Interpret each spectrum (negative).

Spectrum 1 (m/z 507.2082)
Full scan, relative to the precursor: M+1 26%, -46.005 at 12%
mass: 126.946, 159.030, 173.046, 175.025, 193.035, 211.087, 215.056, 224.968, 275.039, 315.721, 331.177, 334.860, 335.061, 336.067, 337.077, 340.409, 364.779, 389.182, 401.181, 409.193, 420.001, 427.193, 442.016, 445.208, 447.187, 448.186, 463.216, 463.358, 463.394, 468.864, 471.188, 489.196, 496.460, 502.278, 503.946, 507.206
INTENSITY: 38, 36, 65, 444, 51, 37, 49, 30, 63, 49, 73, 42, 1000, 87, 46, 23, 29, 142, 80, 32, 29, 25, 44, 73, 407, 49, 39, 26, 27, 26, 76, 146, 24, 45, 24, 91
annotation: -, -, C7H9O5-, C6H7O6-, C6H9O7-, -, C9H11O6-, -, -, -, C16H27O7- loss of C6H8O6, -, C12H15O11- loss of C10H20O2, -, C12H17O11- loss of C10H18O2, -, -, C18H29O9- loss of C4H6O4, C19H29O9- loss of C3H6O4, -, -, -, -, C21H33O10- loss of CH2O3, C20H31O11- loss of C2H4O2, -, -, -, -, -, C22H31O11- loss of 2 H2O, C22H33O12- loss of H2O, -, -, -, precursor
Call: The ion is C22H35O13-. Estimated probability 0.96. RT 2375 s. Collision energy 35.

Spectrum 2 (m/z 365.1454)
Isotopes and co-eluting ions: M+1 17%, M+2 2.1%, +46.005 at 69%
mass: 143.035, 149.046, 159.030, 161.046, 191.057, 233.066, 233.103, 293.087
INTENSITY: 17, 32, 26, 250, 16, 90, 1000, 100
annotation: -, -, -, C6H9O5-, -, C9H13O7- loss of C6H12O3, C10H17O6- loss of C5H8O4, C11H17O9- loss of C4H8O
Call: The ion is C15H25O10-. Estimated probability 0.99. RT 1978 s. Collision energy 35.

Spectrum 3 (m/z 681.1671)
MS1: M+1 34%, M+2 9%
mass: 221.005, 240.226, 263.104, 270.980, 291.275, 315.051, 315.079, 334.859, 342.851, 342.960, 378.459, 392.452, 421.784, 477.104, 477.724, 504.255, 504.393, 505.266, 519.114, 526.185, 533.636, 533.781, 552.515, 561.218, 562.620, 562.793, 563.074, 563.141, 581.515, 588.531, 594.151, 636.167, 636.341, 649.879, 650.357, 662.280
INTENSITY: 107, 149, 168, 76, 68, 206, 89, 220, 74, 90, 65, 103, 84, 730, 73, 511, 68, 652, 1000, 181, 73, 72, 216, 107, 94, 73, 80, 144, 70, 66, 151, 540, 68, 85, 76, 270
annotation: -, -, -, C2H7O15-, -, C16H11O7-, -, -, -, -, -, -, -, C22H21O12-, -, -, -, -, C24H23O13- loss of C6H10O5, -, -, -, -, -, -, -, -, C26H27O14- loss of C4H6O4, -, -, -, C29H32O16-•, -, -, -, -
Call: The ion is C30H33O18-. Estimated probability 0.93. RT 2420 s. Collision energy 35.

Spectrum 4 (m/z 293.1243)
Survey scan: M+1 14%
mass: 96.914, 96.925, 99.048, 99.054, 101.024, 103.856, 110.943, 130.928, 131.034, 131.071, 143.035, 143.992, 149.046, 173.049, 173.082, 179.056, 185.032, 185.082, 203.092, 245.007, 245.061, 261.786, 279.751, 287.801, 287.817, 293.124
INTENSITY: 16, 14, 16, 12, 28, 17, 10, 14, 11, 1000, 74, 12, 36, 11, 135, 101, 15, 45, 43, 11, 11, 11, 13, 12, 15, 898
annotation: -, -, -, -, -, -, -, -, -, C6H11O3- loss of C6H10O5, C6H7O4- loss of C6H14O4, -, -, -, C8H13O4- loss of C4H8O4, C6H11O6- loss of C6H10O2, -, C9H13O4- loss of C3H8O4, C9H15O5- loss of C3H6O3, -, -, -, -, -, -, precursor
Call: The ion is C12H21O8-. Estimated probability 1.00. RT 2204 s. Collision energy 35.

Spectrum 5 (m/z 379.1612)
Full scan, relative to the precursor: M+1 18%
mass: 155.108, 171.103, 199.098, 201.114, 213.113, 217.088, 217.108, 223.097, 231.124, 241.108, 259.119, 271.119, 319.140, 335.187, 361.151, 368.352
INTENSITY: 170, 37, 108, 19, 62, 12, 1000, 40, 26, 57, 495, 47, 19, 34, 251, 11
annotation: C9H15O2-, -, C10H15O4- loss of C6H12O6, -, C11H17O4- loss of C5H10O6, -, C10H17O5- loss of C6H10O5, -, -, C12H17O5- loss of C4H10O5, C12H19O6- loss of C4H8O4, C13H19O6- loss of C3H8O4, -, -, C16H25O9- loss of H2O, -
Call: Ion C16H27O10-, likely [M-H]- of C16H28O10; structure open. Estimated probability 0.98. RT 2447 s. Collision energy 35.

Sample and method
Listed for the study as a whole: Petroselinum crispum, blank sample
MS platform: LTQ-FT (Thermo Fisher Scientific)
Sample: treatment: greenhouse grown, 34S labeled; tissue: shoot; cultivar: Paramount; organism: Petroselinum crispum
Dataset: LC-MS analysis of parsley
